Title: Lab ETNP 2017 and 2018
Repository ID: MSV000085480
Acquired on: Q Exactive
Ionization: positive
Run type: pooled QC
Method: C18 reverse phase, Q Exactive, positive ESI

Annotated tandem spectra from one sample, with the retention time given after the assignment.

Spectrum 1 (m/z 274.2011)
strong (>30%): 243.1591 [C13H23O4+ (CH5N lost)]
medium (5-30%): 95.0855 [C7H11+] 119.0856 [C9H11+] 133.1012 [C10H13+] 161.1324 [C12H17+] 171.1168 [C13H15+] 179.1429 [C12H19O+ (C2H9NO3 lost)] 189.1273 [C13H17O+ (CH11NO3 lost)] 207.1378 [C13H19O2+ (CH9NO2 lost)] 225.1484 [C13H21O3+ (CH7NO lost)] 257.1740 [C14H25O4+ (NH3 lost)]
weak (<5%): 81.0690 [C6H9+] 123.0803 [C8H11O+] 137.1325 [C10H17+]
Composition C14H28NO4+; not identified further. (p = 1.00). Elutes at 9.64 min.

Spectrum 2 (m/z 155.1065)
strong (>30%): 85.0648 [C5H9O+ (C4H6O lost)] 109.1012 [C8H13+ (CH2O2 lost)] 113.9638 127.1117 [C8H15O+ (CO lost)]
medium (5-30%): 81.0337 [C5H5O+ (C4H10O lost)] 81.0699 [C6H9+ (C3H6O2 lost)] 90.9478 95.0492 [C6H7O+ (C3H8O lost)] 95.0855 [C7H11+ (C2H4O2 lost)] 97.0649 [C6H9O+ (C3H6O lost)] 99.0440 [C5H7O2+ (C4H8 lost)] 109.0649 [C7H9O+ (C2H6O lost)] 113.0961 [C7H13O+ (C2H2O lost)] 114.0913 131.9742 137.0961 [C9H13O+ (H2O lost)] 155.1069 [C9H15O2+ (precursor)]
Composition C9H15O2+; not identified further. (p = 1.00). Elutes at 8.22 min.

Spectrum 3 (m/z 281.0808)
strong (>30%): 88.0216 [C3H6NS+] 116.0528 [C5H10NS+]
medium (5-30%): 115.0390 133.0648 [C9H9O+] 148.0249 [C5H10NS2+] 263.1065
Ion C10H21N2OS3+, likely [M+H]+ of C10H20N2OS3; structure open. (p = 0.96). Elutes at 9.87 min.
Possible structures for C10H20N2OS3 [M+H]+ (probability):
  S-(diethylcarbamothioylsulfanyl) N,N-diethylcarbamothioate, CCN(CC)C(=O)SSC(=S)N(CC)CC: 0.27
  not listed: 0.73

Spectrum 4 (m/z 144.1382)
strong (>30%): 88.0758 [C4H10NO+ (C4H8 lost)] 144.1384 [C8H18NO+ (precursor)]
medium (5-30%): 79.0181 102.0914 [C5H12NO+ (C3H6 lost)]
weak (<5%): 80.0160 85.0397 88.0233 89.0213 100.0758 [C5H10NO+ (C3H8 lost)]
Ion C8H18NO+, likely [M+H]+ of C8H17NO; structure open. (p = 0.94). Elutes at 6.90 min.
Possible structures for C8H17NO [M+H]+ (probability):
  Octanamide, CCCCCCCC(N)=O: 0.50
  not listed: 0.50

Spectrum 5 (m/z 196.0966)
strong (>30%): 164.0706 [C9H10NO2+ (CH4O lost)] 179.0940 [C10H13NO2+•]
medium (5-30%): 113.9636 131.9742 146.0601 [C9H8NO+ (CH6O2 lost)] 196.0964 [C10H14NO3+ (precursor)]
weak (<5%): 138.0547 [C7H8NO2+ (C3H6O lost)]
Ion C10H14NO3+, likely [M+H]+ of C10H13NO3; structure open. (p = 0.96). Elutes at 7.24 min.

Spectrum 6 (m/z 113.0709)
strong (>30%): 83.0606 [C4H7N2+ (CH2O lost)]
medium (5-30%): 96.0808 113.0711 [C5H9N2O+ (precursor)]
Composition C5H9N2O+; not identified further. (p = 1.00). Elutes at 12.31 min.
Possible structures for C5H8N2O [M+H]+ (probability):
  2H-pyrimidin-1-ylmethanol, OCN1C=CC=NC1: 0.24
  N#CCCN1COC1 (in silico): 0.03
  not listed: 0.73

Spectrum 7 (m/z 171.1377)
strong (>30%): 88.9527 99.0804 [C6H11O+ (C4H8O lost)] 100.1120 139.1117 [C9H15O+ (CH4O lost)] 171.1379 [C10H19O2+ (precursor)]
medium (5-30%): 81.0700 [C6H9+ (C4H10O2 lost)] 83.0493 [C5H7O+ (C5H12O lost)] 83.0856 [C6H11+ (C4H8O2 lost)] 89.0709 93.0699 [C7H9+ (C3H10O2 lost)] 95.0856 [C7H11+ (C3H8O2 lost)] 97.0648 [C6H9O+ (C4H10O lost)] 106.9629 111.1168 [C8H15+ (C2H4O2 lost)] 121.1011 [C9H13+ (CH6O2 lost)] 124.9738 143.0852 156.0936
Ion C10H19O2+, likely [M+H]+ of C10H18O2; structure open. (p = 0.94). Elutes at 9.12 min.

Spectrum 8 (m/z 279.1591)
strong (>30%): 149.0234 [C8H5O3+]
medium (5-30%): 219.0571
weak (<5%): 264.1143
Tentative: Dibutyl phthalate (C16H22O4, [M+H]+), CCCCOC(=O)c1ccccc1C(=O)OCCCC, or a close isomer. Elutes at 10.66 min.

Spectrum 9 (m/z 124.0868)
strong (>30%): 81.0448 [C4H5N2+ (C2H5N lost)] 124.0868 [C6H10N3+ (precursor)]
medium (5-30%): 83.0604 [C4H7N2+ (C2H3N lost)]
weak (<5%): 82.0526 83.0559 95.0603 [C5H7N2+ (CH3N lost)] 96.0681 97.0760 [C5H9N2+ (HCN lost)] 107.0603 [C6H7N2+ (NH3 lost)]
Composition C6H10N3+; not identified further. (p = 1.00). Elutes at 11.10 min.

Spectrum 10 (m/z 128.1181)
strong (>30%): 111.0918 [C6H11N2+ (NH3 lost)]
medium (5-30%): 85.0762 [C4H9N2+ (C2H5N lost)] 86.0601 128.1182 [C6H14N3+ (precursor)]
Composition C6H14N3+; not identified further. (p = 1.00). Elutes at 11.47 min.
Possible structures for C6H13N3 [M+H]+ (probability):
  (2-methyl-1,4,5,6-tetrahydropyrimidin-6-yl)methanamine, CC1=NCCC(CN)N1: 0.12
  3-(3-aminopropylamino)propanenitrile, N#CCCNCCCN: 0.06
  not listed: 0.82

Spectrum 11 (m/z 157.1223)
strong (>30%): 83.0857 [C6H11+ (C3H6O2 lost)] 97.1012 [C7H13+ (C2H4O2 lost)] 125.0962 [C8H13O+ (CH4O lost)]
medium (5-30%): 79.0545 [C6H7+ (C3H10O2 lost)] 81.0701 [C6H9+ (C3H8O2 lost)] 83.0493 [C5H7O+ (C4H10O lost)] 97.0649 [C6H9O+ (C3H8O lost)] 107.0855 [C8H11+ (CH6O2 lost)] 129.0698 142.0780
weak (<5%): 97.9914 139.0754
Composition C9H17O2+; not identified further. (p = 1.00). Elutes at 6.36 min.

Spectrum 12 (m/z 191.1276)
strong (>30%): 117.0547 [C5H9O3+ (C4H10O lost)]
medium (5-30%): 103.0390 [C4H7O3+ (C5H12O lost)] 131.0856 145.1013 149.0962 173.0960
Ion C9H19O4+, likely [M+H]+ of C9H18O4; structure open. (p = 0.92). Elutes at 6.94 min.

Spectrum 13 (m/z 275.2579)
strong (>30%): 85.1012 [C6H13+] 89.0597 107.0702 [C4H11O3+]
medium (5-30%): 117.0909 [C6H13O2+]
Ion C16H35O3+, likely [M+H]+ of C16H34O3; structure open. (p = 0.98). Elutes at 10.95 min.
Possible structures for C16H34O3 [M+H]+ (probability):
  2-(2-dodecoxyethoxy)ethanol, CCCCCCCCCCCCOCCOCCO: 0.55
  not listed: 0.45

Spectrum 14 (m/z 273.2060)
strong (>30%): 81.0700 [C6H9+] 83.0856 [C6H11+] 95.0857 [C7H11+] 97.1012 [C7H13+] 107.0858 [C8H11+] 121.1013 [C9H13+] 163.1482 [C12H19+] 173.1327 [C13H17+] 181.1590 [C12H21O+ (C3H8O3 lost)] 259.1906 [C14H27O4+ (CH2 lost)]
medium (5-30%): 85.1012 [C6H13+] 87.0264 93.0700 [C7H9+] 97.0649 [C6H9O+] 111.0805 [C7H11O+] 135.1163 [C10H15+] 149.1328 [C11H17+] 255.1753
Ion C15H29O4+, likely [M+H]+ of C15H28O4; structure open. Likely class: Fatty Acyls. (p = 0.95). Elutes at 10.71 min.
Possible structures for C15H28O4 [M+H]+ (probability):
  Dimethyl brassylate, COC(=O)CCCCCCCCCCCC(=O)OC: 0.15
  not listed: 0.85

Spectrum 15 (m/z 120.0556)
strong (>30%): 79.0293 [C4H3N2+ (C2H3N lost)] 93.0448 [C5H5N2+ (HCN lost)] 120.0557 [C6H6N3+ (precursor)]
medium (5-30%): 80.0371 [C4H4N2+•]
Composition C6H6N3+; not identified further. (p = 1.00). Elutes at 11.48 min.

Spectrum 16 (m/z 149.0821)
strong (>30%): 108.0682 [C6H8N2+•] 122.0713 [C6H8N3+ (HCN lost)] 149.0823 [C7H9N4+ (precursor)]
medium (5-30%): 81.0448 [C4H5N2+ (C3H4N2 lost)] 85.0398 107.0603 [C6H7N2+ (CH2N2 lost)] 108.0566 [C5H6N3+ (C2H3N lost)] 109.0760 [C6H9N2+ (CN2 lost)] 140.0580 140.0817
weak (<5%): 126.0793
Composition C7H9N4+; not identified further. (p = 1.00). Elutes at 11.23 min.

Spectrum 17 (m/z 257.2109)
strong (>30%): 81.0700 [C6H9+] 83.0857 [C6H11+] 95.0855 [C7H11+] 109.1012 [C8H13+] 243.1956 [C14H27O3+ (CH2 lost)]
medium (5-30%): 91.0542 [C7H7+] 97.1012 [C7H13+] 107.0855 [C8H11+] 119.0856 [C9H11+] 121.1014 [C9H13+] 123.1167 [C9H15+] 133.1014 [C10H13+] 137.1322 [C10H17+] 147.1171 149.1325 179.1792 [C13H23+ (C2H6O3 lost)] 189.1637 [C14H21+ (CH8O3 lost)] 207.1744 [C14H23O+ (CH6O2 lost)]
Composition C15H29O3+; not identified further. (p = 1.00). Elutes at 10.52 min.

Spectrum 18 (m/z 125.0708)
strong (>30%): 83.0605 [C4H7N2+ (C2H2O lost)] 125.0704 [C6H9N2O+ (precursor)]
medium (5-30%): 81.0449 [C4H5N2+ (C2H4O lost)] 82.0483 82.0652 [C5H8N+ (HNCO lost)] 84.0446 [C4H6NO+ (C2H3N lost)] 84.0557 84.0636 84.0809 97.0762 [C5H9N2+ (CO lost)] 108.0807
weak (<5%): 107.0606 [C6H7N2+ (H2O lost)]
Composition C6H9N2O+; not identified further. (p = 0.98). Elutes at 11.84 min.

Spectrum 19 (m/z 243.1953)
strong (>30%): 81.0700 [C6H9+] 83.0856 [C6H11+] 95.0855 [C7H11+] 109.1012 [C8H13+] 229.1799 [C13H25O3+ (CH2 lost)]
medium (5-30%): 93.0698 [C7H9+] 97.1012 [C7H13+] 101.0961 [C6H13O+] 107.0854 [C8H11+] 111.0804 [C7H11O+] 119.0855 [C9H11+] 123.1167 [C9H15+] 133.1012 [C10H13+] 135.1167 147.1167 [C11H15+ (C3H12O3 lost)] 165.1637 [C12H21+ (C2H6O3 lost)] 175.1481 [C13H19+ (CH8O3 lost)] 183.1740 [C12H23O+ (C2H4O2 lost)]
Ion C14H27O3+, likely [M+H]+ of C14H26O3; structure open. (p = 0.98). Elutes at 10.25 min.
Possible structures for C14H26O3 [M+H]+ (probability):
  methyl 11-oxotridecanoate, CCC(=O)CCCCCCCCCC(=O)OC: 0.14
  not listed: 0.86
